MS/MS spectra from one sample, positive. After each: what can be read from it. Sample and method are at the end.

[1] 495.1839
(247.1299 4) C13H20NaO3+;
(271.0419 1);
(289.0526 5) C9H14NaO9+;
(315.1933 1) C18H28NaO3+;
(409.1833 3) C19H30NaO8+ (C3H2O3 lost);
(433.1855 2) C21H30NaO8+ (CH2O3 lost);
(451.1931 19) C21H32NaO9+ (CO2 lost);
(477.1724 4) C22H30NaO10+ (H2O lost);
(477.2460 1);
(495.1828 100) C22H32NaO11+ precursor
Identity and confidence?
C22H32NaO11+; most likely C22H32O11 as [M+Na]+. No structure assigned. Retention time: 4.3 min.

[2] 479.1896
(213.1245 1);
(231.1349 1);
(245.0630 5) C8H14NaO7+;
(259.1678 1);
(271.0423 1);
(287.0375 2);
(289.0526 83) C9H14NaO9+;
(393.1878 1);
(435.1983 11) C21H32NaO8+ (CO2 lost);
(479.1885 100) C22H32NaO10+ precursor
Annotation?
C22H32NaO10+; most likely C22H32O10 as [M+Na]+. No structure assigned. Retention time: 5.6 min.
Candidates for C22H32O10 [M+Na]+, with the chance of each: CC1=CC(=O)CC(C)(C)C1C=CC(C)OC1OC(COC(=O)CC(=O)O)C(O)C(O)C1O (in silico), p=0.16; CC(=O)C=CC1C(C)=CC(OC2OC(COC(=O)CC(=O)O)C(O)C(O)C2O)CC1(C)C (in silico), p=0.03; not listed, p=0.81

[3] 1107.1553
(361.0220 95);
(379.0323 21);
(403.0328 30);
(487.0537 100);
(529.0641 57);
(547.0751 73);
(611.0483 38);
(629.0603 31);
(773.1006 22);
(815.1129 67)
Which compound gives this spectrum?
No annotation. Retention time: 5.1 min.

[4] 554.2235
(137.0596 24) C8H9O2+;
(163.0750 46) C10H11O2+;
(175.0751 45) C11H11O2+;
(205.0859 14) C12H13O3+;
(235.0961 100) C13H15O4+;
(285.1112 25) C17H17O4+;
(327.1223 68) C19H19O5+;
(341.1376 18) C20H21O5+;
(345.1326 48) C19H21O6+;
(357.1323 10) C20H21O6+
Identity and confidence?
C26H36NO12+; most likely C26H32O12 as [M+NH4]+. No structure assigned. Retention time: 4.8 min.
Candidates for C26H32O12 [M+NH4]+, with the chance of each: COc1cc(C2Oc3c(OC)cc(CCC(=O)O)cc3C2COC2OC(CO)C(O)C(O)C2O)ccc1O (in silico), p=0.08; 1-Hydroxypinoresinol 1-O-glucoside, COc1cc(C2OCC3(OC4OC(CO)C(O)C(O)C4O)C(c4ccc(O)c(OC)c4)OCC23)ccc1O, p=0.06; not listed, p=0.86

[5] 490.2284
(85.0288 6) C4H5O2+;
(99.0442 10) C5H7O2+;
(123.1168 9) C9H15+;
(145.1009 10) C11H13+;
(147.1165 17) C11H15+;
(155.1065 19) C9H15O2+;
(189.1271 100) C13H17O+;
(199.1478 8) C15H19+;
(207.1377 22) C13H19O2+;
(257.1895 8) C18H25O+
What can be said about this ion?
C22H36NO11+; most likely C22H32O11 as [M+NH4]+. No structure assigned. Retention time: 4.3 min.

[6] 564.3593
(87.0445 13) C4H7O2+;
(89.0601 100) C4H9O2+;
(131.0704 5) C6H11O3+;
(133.0859 90) C6H13O3+;
(177.1118 28) C8H17O4+;
(181.8439 3);
(221.1376 5) C10H21O5+;
(384.0234 4);
(444.0422 3);
(547.3335 11) C24H51O13+ (NH3 lost)
Which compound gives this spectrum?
Putatively dodecaethylene glycol (C24H50O13, [M+NH4]+): OCCOCCOCCOCCOCCOCCOCCOCCOCCOCCOCCOCCO. Belongs to Organooxygen compounds. Retention time: 4.2 min.

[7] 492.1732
(85.0289 15) C4H5O2+;
(163.0387 23) C9H7O3+;
(193.0494 12) C10H9O4+;
(205.0494 13) C11H9O4+;
(213.0535 12);
(231.0649 28) C13H11O4+;
(235.0597 56) C12H11O5+;
(259.0599 100) C14H11O5+;
(277.0702 59);
(295.0810 92) C14H15O7+
What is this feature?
C20H30NO13+; most likely C20H26O13 as [M+NH4]+. No structure assigned. Retention time: 1.9 min.

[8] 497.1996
(249.1452 3) C13H22NaO3+;
(271.0410 3);
(281.2469 4) C18H33O2+;
(289.0516 6);
(299.2564 4);
(335.1830 7) C17H28NaO5+;
(411.1985 11) C19H32NaO8+ (C3H2O3 lost);
(435.1970 2) C21H32NaO8+ (CH2O3 lost);
(453.2087 39) C21H34NaO9+ (CO2 lost);
(497.1969 100) C22H34NaO11+ precursor
What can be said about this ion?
C22H34NaO11+; most likely C22H34O11 as [M+Na]+. No structure assigned. Retention time: 4.4 min.

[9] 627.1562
(61.0292 2);
(69.0341 2);
(85.0289 21) C4H5O2+;
(97.0287 3);
(127.0391 10) C6H7O3+;
(145.0494 5) C6H9O4+;
(163.0598 2);
(303.0496 100) C15H11O7+;
(454.1970 2);
(465.1021 12) C21H21O12+
What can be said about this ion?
Quercetin 3-O-sophoroside, O=c1c(OC2OC(CO)C(O)C(O)C2OC2OC(CO)C(O)C(O)C2O)c(-c2ccc(O)c(O)c2)oc2cc(O)cc(O)c12 or a close isomer (C27H30O17, [M+H]+). Likely class: Flavonoids. Retention time: 4.2 min.
Candidates for C27H30O17 [M+H]+, with the chance of each: q-Gal-glu, O=c1c(OC2OC(CO)C(O)C(O)C2O)c(-c2ccc(O)c(O)c2)oc2cc(OC3OC(CO)C(O)C(O)C3O)cc(O)c12, p=0.24; Quercetin 3-gentiobioside, O=c1c(OC2OC(COC3OC(CO)C(O)C(O)C3O)C(O)C(O)C2O)c(-c2ccc(O)c(O)c2)oc2cc(O)cc(O)c12, p=0.07; Quercetin 3-O-sophoroside, O=c1c(OC2OC(CO)C(O)C(O)C2OC2OC(CO)C(O)C(O)C2O)c(-c2ccc(O)c(O)c2)oc2cc(O)cc(O)c12, p=0.07; Quercetin-3,4'-O-di-beta-glucoside, O=c1c(OC2OC(CO)C(O)C(O)C2O)c(-c2ccc(OC3OC(CO)C(O)C(O)C3O)c(O)c2)oc2cc(O)cc(O)c12, p=0.04; Quercetin 3-beta-laminaribioside, O=c1c(OC2OC(CO)C(O)C(OC3OC(CO)C(O)C(O)C3O)C2O)c(-c2ccc(O)c(O)c2)oc2cc(O)cc(O)c12, p=0.04; not listed, p=0.54

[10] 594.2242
(85.0289 49) C4H5O2+;
(90.0554 60);
(97.0288 17) C5H5O2+;
(127.0389 56) C6H7O3+;
(145.0494 100) C6H9O4+;
(163.0597 49) C6H11O5+;
(325.1115 9) C12H21O10+;
(334.9632 13);
(472.5049 6);
(561.1415 6)
What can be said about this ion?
Ion formula C21H40NO18+; adduct and structure open. Likely class: Organooxygen compounds. Retention time: 1.8 min.

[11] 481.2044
(227.0528 2);
(233.1509 6) C13H22NaO2+;
(271.0421 3) C9H12NaO8+;
(275.1611 1);
(283.2628 3);
(377.1934 2) C19H30NaO6+;
(395.2036 14) C19H32NaO7+ (C3H2O3 lost);
(419.2035 3) C21H32NaO7+ (CH2O3 lost);
(437.2140 47) C21H34NaO8+ (CO2 lost);
(481.2033 100) C22H34NaO10+ precursor
What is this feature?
C22H34NaO10+; most likely C22H34O10 as [M+Na]+. No structure assigned. Retention time: 5.1 min.
Candidates for C22H34O10 [M+Na]+, with the chance of each: CC1=CC(=O)CC(C)(C)C1CCC(C)OC1OC(COC(=O)CC(=O)O)C(O)C(O)C1O, p=0.35; not listed, p=0.65

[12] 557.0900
(127.0002 13) C3H4NaO4+;
(227.0520 14) C8H12NaO6+;
(271.0420 26) C9H12NaO8+;
(308.0294 16) C15H9NaO6+•;
(309.0363 28) C15H10NaO6+;
(395.2397 14);
(471.0891 10) C21H20NaO11+ (C3H2O3 lost);
(495.0914 8) C23H20NaO11+ (CH2O3 lost);
(513.1005 19) C23H22NaO12+ (CO2 lost);
(557.0895 100) C24H22NaO14+ precursor
What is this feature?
C24H22NaO14+; most likely C24H22O14 as [M+Na]+. No structure assigned. Likely class: Flavonoids. Retention time: 5.2 min.
Candidates for C24H22O14 [M+Na]+, with the chance of each: UNII-Y21Y84KXUM, O=C(O)CC(=O)OCC1OC(Oc2c(-c3ccc(O)cc3)oc3cc(O)cc(O)c3c2=O)C(O)C(O)C1O, p=0.49; O=C(O)CC(=O)OC1C(O)C(CO)OC(Oc2c(-c3ccc(O)cc3)oc3cc(O)cc(O)c3c2=O)C1O, p=0.13; O=C(O)CC(=O)OC1C(CO)OC(Oc2c(-c3ccc(O)cc3)oc3cc(O)cc(O)c3c2=O)C(O)C1O, p=0.11; not listed, p=0.27

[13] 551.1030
(69.0341 5) C4H5O+;
(85.0288 35) C4H5O2+;
(99.0443 7) C5H7O2+;
(105.0185 6) C3H5O4+;
(109.0286 6) C6H5O2+;
(127.0389 30) C6H7O3+;
(145.0493 13) C6H9O4+;
(159.0286 9) C6H7O5+;
(231.0494 5) C9H11O7+;
(303.0494 100) C15H11O7+
Identity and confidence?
Quercetin 3-O-malonylglucoside, C24H22O15, [M+H]+, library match (level 2). SMILES O=C(O)CC(=O)OCC1OC(Oc2c(-c3ccc(O)c(O)c3)oc3cc(O)cc(O)c3c2=O)C(O)C(O)C1O A positional isomer or stereoisomer could give the same spectrum. Belongs to Phenylpropanoids and polyketides > Flavonoids. Retention time: 4.8 min.

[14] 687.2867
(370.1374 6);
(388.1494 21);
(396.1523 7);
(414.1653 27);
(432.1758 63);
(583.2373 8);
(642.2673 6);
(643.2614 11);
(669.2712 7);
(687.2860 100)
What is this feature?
No confident match or formula. Retention time: 4.1 min.

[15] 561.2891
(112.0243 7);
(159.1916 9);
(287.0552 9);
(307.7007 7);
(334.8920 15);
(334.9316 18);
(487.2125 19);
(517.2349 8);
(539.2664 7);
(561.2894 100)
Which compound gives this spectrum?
No confident match or formula. Retention time: 6.0 min.

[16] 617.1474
(98.1074 1);
(135.0646 1);
(185.0417 8) C6H10NaO5+;
(256.1133 1);
(308.0298 2);
(309.0362 11) C15H10NaO6+;
(411.0118 1);
(455.0964 2);
(471.0893 100) C21H20NaO11+;
(617.1473 41) C27H30NaO15+ precursor
What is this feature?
Kaempferol-3-O-glucoside-7-O-rhamnoside, CC1OC(Oc2cc(O)c3c(=O)c(OC4OC(CO)C(O)C(O)C4O)c(-c4ccc(O)cc4)oc3c2)C(O)C(O)C1O or a close isomer (C27H30O15, [M+Na]+). Likely class: Flavonoids. Retention time: 4.1 min.
Candidates for C27H30O15 [M+Na]+, with the chance of each: Kaempferol-3-O-glucoside-7-O-rhamnoside, CC1OC(Oc2cc(O)c3c(=O)c(OC4OC(CO)C(O)C(O)C4O)c(-c4ccc(O)cc4)oc3c2)C(O)C(O)C1O, p=0.31; kaempferol 3-O-rhamnoside-7-O-glucoside, CC1OC(Oc2c(-c3ccc(O)cc3)oc3cc(OC4OC(CO)C(O)C(O)C4O)cc(O)c3c2=O)C(O)C(O)C1O, p=0.11; CC1OC(Oc2cc(O)cc3oc(-c4ccc(O)cc4)c(OC4OC(CO)C(O)C(O)C4O)c(=O)c23)C(O)C(O)C1O, p=0.03; not listed, p=0.55

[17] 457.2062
(107.0857 7) C8H11+;
(121.1013 4);
(127.0388 3);
(133.1010 100) C10H13+;
(135.0804 4) C9H11O+;
(137.0959 43) C9H13O+;
(149.1323 11) C11H17+;
(173.1322 7) C13H17+;
(191.1427 80) C13H19O+;
(209.1533 7) C13H21O2+
What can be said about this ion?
Ion formula C22H33O10+; adduct and structure open. Retention time: 5.0 min.

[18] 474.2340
(85.0288 12) C4H5O2+;
(97.0651 10) C6H9O+;
(121.1013 17) C9H13+;
(127.0391 11) C6H7O3+;
(133.1011 50) C10H13+;
(147.1167 10) C11H15+;
(173.1326 21) C13H17+;
(191.1428 100) C13H19O+;
(225.1117 21) C12H17O4+;
(226.1150 32)
Best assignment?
C22H36NO10+; most likely C22H32O10 as [M+NH4]+. No structure assigned. Retention time: 5.6 min.

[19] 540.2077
(85.0288 2);
(137.0594 3);
(189.0538 2);
(219.1012 11) C13H15O3+;
(271.0959 14) C16H15O4+;
(295.0963 2);
(313.1066 100) C18H17O5+;
(325.1069 2);
(331.1172 49) C18H19O6+;
(343.1173 12) C19H19O6+
Best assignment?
C25H34NO12+; most likely C25H30O12 as [M+NH4]+. No structure assigned. Retention time: 4.1 min.

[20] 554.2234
(85.0288 31) C4H5O2+;
(137.0592 34) C8H9O2+;
(163.0747 24) C10H11O2+;
(201.0542 100) C12H9O3+;
(219.0645 52) C12H11O4+;
(323.0901 21);
(325.1059 95);
(343.1178 23) C19H19O6+;
(355.1173 59);
(554.2258 31) C26H36NO12+ precursor
What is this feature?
C26H36NO12+; most likely C26H32O12 as [M+NH4]+. No structure assigned. Retention time: 4.3 min.

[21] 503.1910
(85.0288 19) C4H5O2+;
(137.0596 100) C8H9O2+;
(161.0593 18) C10H9O2+;
(163.0752 14) C10H11O2+;
(175.0751 53) C11H11O2+;
(199.0750 17) C13H11O2+;
(279.1006 16) C18H15O3+;
(291.1012 25) C19H15O3+;
(311.1272 30) C19H19O4+;
(323.1274 45) C20H19O4+
Best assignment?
Ion formula C26H31O10+; adduct and structure open. Retention time: 4.7 min.

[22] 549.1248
(55.0187 3);
(69.0340 3);
(85.0289 21) C4H5O2+;
(99.0443 5) C5H7O2+;
(105.0184 3);
(109.0286 3);
(127.0390 18) C6H7O3+;
(145.0493 7) C6H9O4+;
(159.0290 6) C6H7O5+;
(301.0701 100) C16H13O6+
Which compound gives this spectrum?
C25H25O14+; most likely C25H24O14 as [M+H]+. No structure assigned. Retention time: 6.0 min.
Candidates for C25H24O14 [M+H]+, with the chance of each: COc1cc(O)c2c(=O)c(OC3OC(COC(=O)CC(=O)O)C(O)C(O)C3O)c(-c3ccc(O)cc3)oc2c1 (in silico), p=0.12; not listed, p=0.88

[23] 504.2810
(109.1013 14) C8H13+;
(119.0855 15) C9H11+;
(133.1011 6) C10H13+;
(135.1169 40) C10H15+;
(175.1479 26) C13H19+;
(193.1587 67) C13H21O+;
(211.1689 100) C13H23O2+;
(273.2208 9) C19H29O+;
(301.2161 11);
(319.2260 15) C20H31O3+
Annotation?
C24H42NO10+; most likely C24H38O10 as [M+NH4]+. No structure assigned. Likely class: Fatty Acyls. Retention time: 5.1 min.

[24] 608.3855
(87.0445 11) C4H7O2+;
(89.0601 100) C4H9O2+;
(131.0701 6);
(133.0859 92) C6H13O3+;
(175.0963 4);
(177.1121 27) C8H17O4+;
(221.1380 4) C10H21O5+;
(332.9989 2);
(519.1118 3);
(591.3580 5)
What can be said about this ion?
Level 3: C26H54O14 | [M+NH4]+ | HO-PEG13-OH or isomer | OCCOCCOCCOCCOCCOCCOCCOCCOCCOCCOCCOCCOCCO. Retention time: 4.3 min.

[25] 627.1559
(85.0289 12) C4H5O2+;
(127.0387 4);
(145.0496 4) C6H9O4+;
(246.0003 2);
(303.0495 100) C15H11O7+;
(410.8247 2);
(465.1019 10) C21H21O12+;
(484.4575 2);
(609.2845 2);
(615.0672 2)
Annotation?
Quercetin 3-O-sophoroside, O=c1c(OC2OC(CO)C(O)C(O)C2OC2OC(CO)C(O)C(O)C2O)c(-c2ccc(O)c(O)c2)oc2cc(O)cc(O)c12 or a close isomer (C27H30O17, [M+H]+). Retention time: 3.6 min.
Candidates for C27H30O17 [M+H]+, with the chance of each: q-Gal-glu, O=c1c(OC2OC(CO)C(O)C(O)C2O)c(-c2ccc(O)c(O)c2)oc2cc(OC3OC(CO)C(O)C(O)C3O)cc(O)c12, p=0.24; Quercetin 3-gentiobioside, O=c1c(OC2OC(COC3OC(CO)C(O)C(O)C3O)C(O)C(O)C2O)c(-c2ccc(O)c(O)c2)oc2cc(O)cc(O)c12, p=0.07; Quercetin 3-O-sophoroside, O=c1c(OC2OC(CO)C(O)C(O)C2OC2OC(CO)C(O)C(O)C2O)c(-c2ccc(O)c(O)c2)oc2cc(O)cc(O)c12, p=0.07; Quercetin-3,4'-O-di-beta-glucoside, O=c1c(OC2OC(CO)C(O)C(O)C2O)c(-c2ccc(OC3OC(CO)C(O)C(O)C3O)c(O)c2)oc2cc(O)cc(O)c12, p=0.04; Quercetin 3-beta-laminaribioside, O=c1c(OC2OC(CO)C(O)C(OC3OC(CO)C(O)C(O)C3O)C2O)c(-c2ccc(O)c(O)c2)oc2cc(O)cc(O)c12, p=0.04; not listed, p=0.54

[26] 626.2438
(137.0596 14) C8H9O2+;
(151.0753 6) C9H11O2+;
(163.0751 65) C10H11O2+;
(177.0908 100) C11H13O2+;
(221.1168 37) C13H17O3+;
(287.1282 5) C17H19O4+;
(311.1281 4) C19H19O4+;
(313.1436 5) C19H21O4+;
(331.1535 16) C19H23O5+;
(343.1546 6) C20H23O5+
What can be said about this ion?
C29H40NO14+; most likely C29H36O14 as [M+NH4]+. No structure assigned. Retention time: 5.0 min.
Candidates for C29H36O14 [M+NH4]+, with the chance of each: COc1cc(C2Oc3c(OC)cc(CCCO)cc3C2COC2OC(COC(=O)CC(=O)O)C(O)C(O)C2O)ccc1O (in silico), p=0.19; not listed, p=0.81

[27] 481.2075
(85.0288 31) C4H5O2+;
(109.0288 26) C6H5O2+;
(121.1011 22) C9H13+;
(127.0389 70) C6H7O3+;
(149.0958 24) C10H13O+;
(215.1427 45) C15H19O+;
(231.0491 29) C9H11O7+;
(233.1533 100) C15H21O2+;
(419.2061 50) C23H31O7+ (CH2O3 lost);
(481.2036 33) C24H33O10+ precursor
Annotation?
Ion formula C24H33O10+; adduct and structure open. Retention time: 5.8 min.

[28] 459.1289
(219.0287 31) C11H7O5+;
(261.0388 100) C13H9O6+;
(285.0374 14);
(303.0493 40) C15H11O7+;
(321.0594 29) C15H13O8+;
(327.0865 32) C18H15O6+;
(339.0785 49);
(381.0954 37) C21H17O7+ (C2H6O3 lost);
(393.0957 33) C22H17O7+ (CH6O3 lost);
(459.1263 14) C23H23O10+ precursor
Identity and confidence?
Ion formula C23H23O10+; adduct and structure open. Retention time: 3.6 min.

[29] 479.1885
(213.1239 1);
(231.1352 6) C13H20NaO2+;
(245.0623 2);
(271.0422 3) C9H12NaO8+;
(289.0524 5) C9H14NaO9+;
(375.1766 2) C19H28NaO6+;
(393.1878 11) C19H30NaO7+ (C3H2O3 lost);
(417.1884 3) C21H30NaO7+ (CH2O3 lost);
(435.1983 45) C21H32NaO8+ (CO2 lost);
(479.1882 100) C22H32NaO10+ precursor
What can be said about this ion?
C22H32NaO10+; most likely C22H32O10 as [M+Na]+. No structure assigned. Retention time: 5.0 min.
Candidates for C22H32O10 [M+Na]+, with the chance of each: CC1=CC(=O)CC(C)(C)C1C=CC(C)OC1OC(COC(=O)CC(=O)O)C(O)C(O)C1O (in silico), p=0.16; not listed, p=0.84

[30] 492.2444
(85.0288 24) C4H5O2+;
(109.0650 63) C7H9O+;
(127.0389 37) C6H7O3+;
(133.1011 48) C10H13+;
(145.0491 19) C6H9O4+;
(149.1324 17) C11H17+;
(153.0909 28) C9H13O2+;
(173.1323 66) C13H17+;
(191.1428 100) C13H19O+;
(209.1533 67) C13H21O2+
Best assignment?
C22H38NO11+; most likely C22H34O11 as [M+NH4]+. No structure assigned. Retention time: 4.4 min.

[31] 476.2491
(85.0289 6) C4H5O2+;
(105.0185 7) C3H5O4+;
(119.0856 27) C9H11+;
(127.0389 9) C6H7O3+;
(133.1011 39) C10H13+;
(135.1168 4) C10H15+;
(145.0494 6) C6H9O4+;
(175.1479 100) C13H19+;
(193.1585 28) C13H21O+;
(211.1689 25) C13H23O2+
Best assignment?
C22H38NO10+; most likely C22H34O10 as [M+NH4]+. No structure assigned. Retention time: 5.2 min.
Candidates for C22H34O10 [M+NH4]+, with the chance of each: CC1=CC(=O)CC(C)(C)C1CCC(C)OC1OC(COC(=O)CC(=O)O)C(O)C(O)C1O, p=0.38; CC(=O)CCC1=C(C)CC(OC2OC(COC(=O)CC(=O)O)C(O)C(O)C2O)CC1(C)C (in silico), p=0.04; not listed, p=0.58

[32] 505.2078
(137.0596 100) C8H9O2+;
(151.0751 40) C9H11O2+;
(161.0596 12) C10H9O2+;
(163.0750 13) C10H11O2+;
(179.0700 54) C10H11O3+;
(279.1010 18) C18H15O3+;
(297.1118 23) C18H17O4+;
(299.1267 10) C18H19O4+;
(311.1273 43) C19H19O4+;
(341.1378 53) C20H21O5+
What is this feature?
Ion formula C26H33O10+; adduct and structure open. Retention time: 4.0 min.

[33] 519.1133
(283.0595 25) C16H11O5+;
(287.0543 15) C15H11O6+;
(313.0701 100) C17H13O6+;
(323.0908 19) C19H15O5+;
(337.0699 66) C19H13O6+;
(351.0853 10) C20H15O6+;
(361.0692 15) C21H13O6+;
(379.0806 91) C21H15O7+;
(483.0914 34) C24H19O11+ (2 H2O lost);
(501.1027 11) C24H21O12+ (H2O lost)
Which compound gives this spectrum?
C24H23O13+; most likely C24H22O13 as [M+H]+. No structure assigned. Retention time: 4.8 min.

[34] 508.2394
(99.0443 100) C5H7O2+;
(127.0390 14) C6H7O3+;
(133.1013 7) C10H13+;
(147.1162 9) C11H15+;
(149.0961 30) C10H13O+;
(151.0752 27) C9H11O2+;
(152.0565 34);
(189.1271 7) C13H17O+;
(191.1428 6) C13H19O+;
(207.1376 20) C13H19O2+
Best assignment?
C22H38NO12+; most likely C22H34O12 as [M+NH4]+. No structure assigned. Retention time: 4.7 min.

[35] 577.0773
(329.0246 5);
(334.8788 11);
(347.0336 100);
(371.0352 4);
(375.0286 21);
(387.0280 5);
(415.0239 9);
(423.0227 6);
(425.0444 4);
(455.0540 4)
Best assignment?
Unassigned. Retention time: 3.4 min.

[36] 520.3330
(87.0445 9) C4H7O2+;
(89.0601 100) C4H9O2+;
(129.0544 8);
(133.0859 73) C6H13O3+;
(147.0442 8);
(157.0496 14);
(175.0601 8);
(177.1124 26) C8H17O4+;
(193.0707 10);
(503.3047 18) C22H47O12+ (NH3 lost)
What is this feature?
[M+NH4]+ of C22H46O12. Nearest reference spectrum undecaethylene glycol, OCCOCCOCCOCCOCCOCCOCCOCCOCCOCCOCCO; the fit is partial, so an isomer is as likely. Compound class: Organic oxygen compounds / Organooxygen compounds. Retention time: 4.1 min.

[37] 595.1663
(325.0703 65) C18H13O6+;
(337.0699 36) C19H13O6+;
(355.0810 34) C19H15O7+;
(379.0807 72);
(409.0911 64);
(421.0908 40);
(427.1022 62) C22H19O9+;
(439.1019 46);
(457.1125 100) C23H21O10+;
(481.1126 34) C25H21O10+
What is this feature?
[M+H]+ of Vicenin 2 (C27H30O15); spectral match. C1(c2c(O)c(C3OC(CO)C(O)C(O)C3O)c3oc(-c4ccc(O)cc4)cc(=O)c3c2O)OC(CO)C(O)C(O)C1O A positional isomer or stereoisomer could give the same spectrum. Compound class: Flavonoids. Retention time: 3.8 min.

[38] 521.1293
(85.0289 26) C4H5O2+;
(97.0287 8) C5H5O2+;
(105.0185 10) C3H5O4+;
(109.0286 14) C6H5O2+;
(127.0389 31) C6H7O3+;
(145.0494 14) C6H9O4+;
(153.0180 52) C7H5O4+;
(159.0285 13) C6H7O5+;
(195.0284 7) C9H7O5+;
(273.0753 100) C15H13O5+
Identity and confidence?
C24H25O13+; most likely C24H24O13 as [M+H]+. No structure assigned. Likely class: Flavonoids. Retention time: 5.3 min.

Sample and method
Organism or sample type: Dryopteris
Mass spectrometer: Orbitrap Fusion
Sample: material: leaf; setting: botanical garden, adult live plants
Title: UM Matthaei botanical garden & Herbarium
Tags: Plant peptides
